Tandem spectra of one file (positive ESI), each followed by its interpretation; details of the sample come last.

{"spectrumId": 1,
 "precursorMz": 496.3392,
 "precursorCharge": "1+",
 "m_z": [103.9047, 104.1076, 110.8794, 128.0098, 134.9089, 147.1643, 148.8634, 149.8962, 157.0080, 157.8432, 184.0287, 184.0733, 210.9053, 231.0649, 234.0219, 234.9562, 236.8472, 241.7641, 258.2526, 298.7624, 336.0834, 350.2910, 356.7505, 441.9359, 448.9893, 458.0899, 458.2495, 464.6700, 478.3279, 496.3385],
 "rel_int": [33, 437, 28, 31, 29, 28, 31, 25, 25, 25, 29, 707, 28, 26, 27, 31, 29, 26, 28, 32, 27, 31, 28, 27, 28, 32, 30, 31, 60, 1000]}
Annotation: LPC 16:0, C24H50NO7P, [M+H]+; lysophosphatidylcholine by its class-specific fragments.

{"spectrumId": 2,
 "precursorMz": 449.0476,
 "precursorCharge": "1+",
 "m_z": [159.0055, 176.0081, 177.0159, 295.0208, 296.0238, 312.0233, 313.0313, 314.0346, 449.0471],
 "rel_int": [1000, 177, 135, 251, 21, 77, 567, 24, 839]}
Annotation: Assigned ions: 313.0313 C14H10NaO7+, 159.0055 C7H4NaO3+. C21H14NaO10+; most likely C21H14O10 as [M+Na]+. No structure assigned. Class: Depsides and depsidones. Confidence 0.98.

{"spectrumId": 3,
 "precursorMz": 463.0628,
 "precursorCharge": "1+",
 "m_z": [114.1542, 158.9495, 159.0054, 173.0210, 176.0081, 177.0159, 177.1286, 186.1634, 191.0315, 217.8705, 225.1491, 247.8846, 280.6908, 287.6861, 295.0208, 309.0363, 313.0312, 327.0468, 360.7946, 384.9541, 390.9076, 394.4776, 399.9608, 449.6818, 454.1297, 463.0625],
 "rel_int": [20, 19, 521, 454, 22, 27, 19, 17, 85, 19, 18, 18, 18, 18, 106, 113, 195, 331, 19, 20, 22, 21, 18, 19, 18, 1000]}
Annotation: C22H16NaO10+; most likely C22H16O10 as [M+Na]+. No structure assigned. Class: Depsides and depsidones. Confidence 0.97.

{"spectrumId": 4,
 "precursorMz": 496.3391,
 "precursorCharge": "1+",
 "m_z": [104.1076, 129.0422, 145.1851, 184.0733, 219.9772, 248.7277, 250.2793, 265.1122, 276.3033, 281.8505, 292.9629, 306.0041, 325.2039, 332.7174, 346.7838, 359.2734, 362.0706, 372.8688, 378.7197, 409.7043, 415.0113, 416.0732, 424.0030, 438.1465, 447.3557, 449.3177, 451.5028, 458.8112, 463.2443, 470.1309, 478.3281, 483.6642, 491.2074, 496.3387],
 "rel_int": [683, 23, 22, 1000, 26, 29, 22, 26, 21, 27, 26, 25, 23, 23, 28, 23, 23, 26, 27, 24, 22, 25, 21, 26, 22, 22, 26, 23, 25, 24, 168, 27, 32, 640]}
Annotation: Main product ions: 478.3281 C24H49NO6P+, 184.0733 C5H15NO4P+, 104.1076 C5H14NO+. Lipid: LPC 16:0 (C24H50NO7P, [M+H]+).

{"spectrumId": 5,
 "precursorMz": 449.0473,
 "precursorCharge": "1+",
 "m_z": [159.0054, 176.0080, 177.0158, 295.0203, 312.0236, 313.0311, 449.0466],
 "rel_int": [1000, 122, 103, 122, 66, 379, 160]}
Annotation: Assigned ions: 313.0311 C14H10NaO7+, 177.0158 C7H6NaO4+, 159.0054 C7H4NaO3+. C21H14NaO10+; most likely C21H14O10 as [M+Na]+. No structure assigned. Class: Depsides and depsidones. Confidence 0.98.

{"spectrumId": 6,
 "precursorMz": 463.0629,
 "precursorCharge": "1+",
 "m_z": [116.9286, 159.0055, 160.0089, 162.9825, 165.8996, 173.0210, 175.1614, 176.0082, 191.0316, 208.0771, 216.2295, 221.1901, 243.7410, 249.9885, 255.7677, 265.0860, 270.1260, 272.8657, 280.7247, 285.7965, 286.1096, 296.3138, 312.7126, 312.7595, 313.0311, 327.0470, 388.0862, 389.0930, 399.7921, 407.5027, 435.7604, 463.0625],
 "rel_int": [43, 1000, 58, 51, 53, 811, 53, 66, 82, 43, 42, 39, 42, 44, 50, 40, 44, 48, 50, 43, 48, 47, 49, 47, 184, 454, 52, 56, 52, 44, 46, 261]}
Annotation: Peaks explained: 327.0470 C15H12NaO7+, 173.0210 C8H6NaO3+, 159.0055 C7H4NaO3+. C22H16NaO10+; most likely C22H16O10 as [M+Na]+. No structure assigned. Class: Depsides and depsidones. Confidence 0.94.

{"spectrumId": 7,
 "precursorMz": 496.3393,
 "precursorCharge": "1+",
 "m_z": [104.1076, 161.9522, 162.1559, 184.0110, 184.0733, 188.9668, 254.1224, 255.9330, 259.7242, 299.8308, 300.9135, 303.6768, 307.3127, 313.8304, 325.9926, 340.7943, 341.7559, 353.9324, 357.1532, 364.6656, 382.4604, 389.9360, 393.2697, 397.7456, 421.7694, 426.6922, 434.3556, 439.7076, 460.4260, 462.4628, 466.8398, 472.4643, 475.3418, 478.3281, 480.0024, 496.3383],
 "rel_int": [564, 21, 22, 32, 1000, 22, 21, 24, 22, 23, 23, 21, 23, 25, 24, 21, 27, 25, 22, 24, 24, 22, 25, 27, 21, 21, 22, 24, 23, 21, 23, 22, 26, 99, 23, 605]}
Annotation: Assigned ions: 478.3281 C24H49NO6P+, 184.0733 C5H15NO4P+, 104.1076 C5H14NO+. Lipid: LPC 16:0 (C24H50NO7P, [M+H]+). The spectrum gives chain length, not branching or attachment site.

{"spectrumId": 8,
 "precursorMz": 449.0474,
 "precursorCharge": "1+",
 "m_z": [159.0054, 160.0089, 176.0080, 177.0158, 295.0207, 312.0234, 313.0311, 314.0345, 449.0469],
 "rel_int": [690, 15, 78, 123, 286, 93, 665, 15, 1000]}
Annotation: Main product ions: 313.0311 C14H10NaO7+, 295.0207 C14H8NaO6+, 177.0158 C7H6NaO4+, 159.0054 C7H4NaO3+. C21H14NaO10+; most likely C21H14O10 as [M+Na]+. No structure assigned. Class: Depsides and depsidones. Confidence 0.98.

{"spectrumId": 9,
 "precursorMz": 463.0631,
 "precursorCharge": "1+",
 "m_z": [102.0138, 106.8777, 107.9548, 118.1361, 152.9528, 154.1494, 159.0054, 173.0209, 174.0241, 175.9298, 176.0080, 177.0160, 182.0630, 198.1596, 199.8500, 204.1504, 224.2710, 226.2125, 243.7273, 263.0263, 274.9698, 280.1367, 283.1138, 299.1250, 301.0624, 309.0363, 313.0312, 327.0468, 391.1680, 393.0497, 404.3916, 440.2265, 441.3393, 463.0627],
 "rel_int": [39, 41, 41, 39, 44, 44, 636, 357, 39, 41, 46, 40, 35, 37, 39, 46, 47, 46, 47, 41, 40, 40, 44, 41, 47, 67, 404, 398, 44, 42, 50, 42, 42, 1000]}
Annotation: Fragment formulas: 313.0312 C14H10NaO7+, 159.0054 C7H4NaO3+. C22H16NaO10+; most likely C22H16O10 as [M+Na]+. No structure assigned. Class: Depsides and depsidones. Confidence 0.93.

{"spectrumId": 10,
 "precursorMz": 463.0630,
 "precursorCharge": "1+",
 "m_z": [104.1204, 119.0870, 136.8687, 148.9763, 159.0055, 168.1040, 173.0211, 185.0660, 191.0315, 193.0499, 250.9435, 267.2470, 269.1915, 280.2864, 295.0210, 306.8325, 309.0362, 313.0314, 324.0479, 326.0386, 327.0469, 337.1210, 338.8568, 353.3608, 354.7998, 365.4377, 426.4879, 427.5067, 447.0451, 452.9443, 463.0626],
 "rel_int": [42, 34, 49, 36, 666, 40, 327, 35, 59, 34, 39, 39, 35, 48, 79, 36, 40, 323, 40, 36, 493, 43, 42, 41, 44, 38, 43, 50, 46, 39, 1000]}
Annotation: C22H16NaO10+; most likely C22H16O10 as [M+Na]+. No structure assigned. Confidence 0.94.

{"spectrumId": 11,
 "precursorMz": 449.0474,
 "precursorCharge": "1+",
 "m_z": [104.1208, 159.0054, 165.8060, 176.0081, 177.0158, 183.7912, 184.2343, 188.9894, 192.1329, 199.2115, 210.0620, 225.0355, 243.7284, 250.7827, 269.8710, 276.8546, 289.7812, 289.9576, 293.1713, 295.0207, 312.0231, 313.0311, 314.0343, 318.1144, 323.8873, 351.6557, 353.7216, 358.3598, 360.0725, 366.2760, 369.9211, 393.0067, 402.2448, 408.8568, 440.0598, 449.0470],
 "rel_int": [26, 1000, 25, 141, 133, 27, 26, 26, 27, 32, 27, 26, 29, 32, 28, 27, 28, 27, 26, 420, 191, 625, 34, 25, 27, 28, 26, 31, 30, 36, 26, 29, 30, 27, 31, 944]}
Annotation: Peaks explained: 313.0311 C14H10NaO7+, 159.0054 C7H4NaO3+. C21H14NaO10+; most likely C21H14O10 as [M+Na]+. No structure assigned. Class: Depsides and depsidones. Confidence 0.95.

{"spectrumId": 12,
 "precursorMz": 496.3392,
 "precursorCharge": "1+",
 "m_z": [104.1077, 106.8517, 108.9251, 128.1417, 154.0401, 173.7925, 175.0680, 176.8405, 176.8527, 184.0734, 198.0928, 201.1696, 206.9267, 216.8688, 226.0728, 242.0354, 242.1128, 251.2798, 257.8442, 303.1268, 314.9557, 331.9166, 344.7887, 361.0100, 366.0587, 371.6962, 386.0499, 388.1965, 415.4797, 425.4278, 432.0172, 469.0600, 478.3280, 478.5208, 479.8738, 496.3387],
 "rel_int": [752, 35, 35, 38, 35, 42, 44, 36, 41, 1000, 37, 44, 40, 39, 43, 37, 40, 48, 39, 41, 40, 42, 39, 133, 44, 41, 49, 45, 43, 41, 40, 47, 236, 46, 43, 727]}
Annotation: Peaks explained: 184.0734 C5H15NO4P+, 104.1077 C5H14NO+. LPC 16:0, C24H50NO7P, [M+H]+; lysophosphatidylcholine by its class-specific fragments.

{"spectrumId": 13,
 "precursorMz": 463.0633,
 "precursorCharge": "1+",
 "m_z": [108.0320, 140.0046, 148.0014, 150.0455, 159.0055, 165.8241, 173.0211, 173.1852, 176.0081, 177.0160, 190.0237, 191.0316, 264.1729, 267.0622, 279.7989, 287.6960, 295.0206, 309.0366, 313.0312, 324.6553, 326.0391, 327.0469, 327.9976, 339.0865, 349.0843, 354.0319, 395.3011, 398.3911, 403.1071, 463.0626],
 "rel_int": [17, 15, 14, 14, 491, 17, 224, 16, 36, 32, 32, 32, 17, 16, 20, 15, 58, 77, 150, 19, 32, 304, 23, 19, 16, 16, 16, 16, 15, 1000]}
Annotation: Fragment formulas: 327.0469 C15H12NaO7+, 173.0211 C8H6NaO3+, 159.0055 C7H4NaO3+. C22H16NaO10+; most likely C22H16O10 as [M+Na]+. No structure assigned. Class: Depsides and depsidones. Confidence 0.96.

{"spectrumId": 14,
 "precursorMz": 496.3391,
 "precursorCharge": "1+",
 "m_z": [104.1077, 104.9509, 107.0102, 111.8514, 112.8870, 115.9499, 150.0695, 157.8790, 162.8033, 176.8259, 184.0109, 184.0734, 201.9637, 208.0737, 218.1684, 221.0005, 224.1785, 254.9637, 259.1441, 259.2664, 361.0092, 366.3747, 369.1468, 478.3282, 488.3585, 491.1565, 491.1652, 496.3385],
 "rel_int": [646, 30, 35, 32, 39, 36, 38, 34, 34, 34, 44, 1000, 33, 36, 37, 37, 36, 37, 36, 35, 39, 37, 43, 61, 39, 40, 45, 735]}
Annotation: Assigned ions: 478.3282 C24H49NO6P+, 184.0734 C5H15NO4P+, 104.1077 C5H14NO+. Lipid: LPC 16:0 (C24H50NO7P, [M+H]+).

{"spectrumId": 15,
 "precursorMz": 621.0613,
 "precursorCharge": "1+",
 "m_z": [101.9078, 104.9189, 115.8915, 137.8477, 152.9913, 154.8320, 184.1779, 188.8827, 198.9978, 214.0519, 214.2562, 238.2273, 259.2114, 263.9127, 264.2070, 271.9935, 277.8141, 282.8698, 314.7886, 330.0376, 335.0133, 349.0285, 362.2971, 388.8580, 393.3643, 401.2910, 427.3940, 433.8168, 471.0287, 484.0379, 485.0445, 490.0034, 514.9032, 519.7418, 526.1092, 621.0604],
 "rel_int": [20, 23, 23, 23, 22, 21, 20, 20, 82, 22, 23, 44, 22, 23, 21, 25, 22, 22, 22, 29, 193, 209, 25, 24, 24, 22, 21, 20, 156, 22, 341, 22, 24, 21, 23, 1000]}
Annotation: No confident match or formula.

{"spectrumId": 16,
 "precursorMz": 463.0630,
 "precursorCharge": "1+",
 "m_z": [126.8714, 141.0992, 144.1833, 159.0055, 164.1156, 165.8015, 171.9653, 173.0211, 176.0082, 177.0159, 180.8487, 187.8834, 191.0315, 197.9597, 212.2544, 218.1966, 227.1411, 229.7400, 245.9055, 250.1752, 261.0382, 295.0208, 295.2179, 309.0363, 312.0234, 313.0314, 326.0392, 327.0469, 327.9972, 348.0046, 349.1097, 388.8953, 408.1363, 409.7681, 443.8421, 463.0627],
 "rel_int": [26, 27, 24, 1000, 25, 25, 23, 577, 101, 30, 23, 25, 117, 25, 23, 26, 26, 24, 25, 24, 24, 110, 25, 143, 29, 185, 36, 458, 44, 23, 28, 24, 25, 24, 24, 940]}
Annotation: C22H16NaO10+; most likely C22H16O10 as [M+Na]+. No structure assigned. Class: Depsides and depsidones. Confidence 0.96.

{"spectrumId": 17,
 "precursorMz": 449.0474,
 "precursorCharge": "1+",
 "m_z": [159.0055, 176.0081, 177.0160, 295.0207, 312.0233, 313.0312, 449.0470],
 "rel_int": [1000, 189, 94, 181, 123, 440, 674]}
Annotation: C21H14NaO10+; most likely C21H14O10 as [M+Na]+. No structure assigned. Confidence 0.97.

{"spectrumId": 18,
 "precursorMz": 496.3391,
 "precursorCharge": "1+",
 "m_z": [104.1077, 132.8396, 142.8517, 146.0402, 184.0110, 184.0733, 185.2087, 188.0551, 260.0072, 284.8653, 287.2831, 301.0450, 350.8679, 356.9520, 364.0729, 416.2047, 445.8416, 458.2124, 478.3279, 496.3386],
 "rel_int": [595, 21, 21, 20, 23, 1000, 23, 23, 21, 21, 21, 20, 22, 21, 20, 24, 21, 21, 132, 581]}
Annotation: Assigned ions: 478.3279 C24H49NO6P+, 184.0733 C5H15NO4P+, 104.1077 C5H14NO+. Lipid: LPC 16:0 (C24H50NO7P, [M+H]+). Branching and the place of the chain on the backbone are not determined.

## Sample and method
Species: Bathymodiolus puteoserpentis
Method: AP-MALDI imaging, DHB matrix, positive mode
Study: MetaboLights MTBLS805 - GNPS Spatial metabolomics of in situ, host-microbe interactions (On-tissue MALDI imaging MS/MS assay)
Tags: GNPS Metabolomics MetaboLights
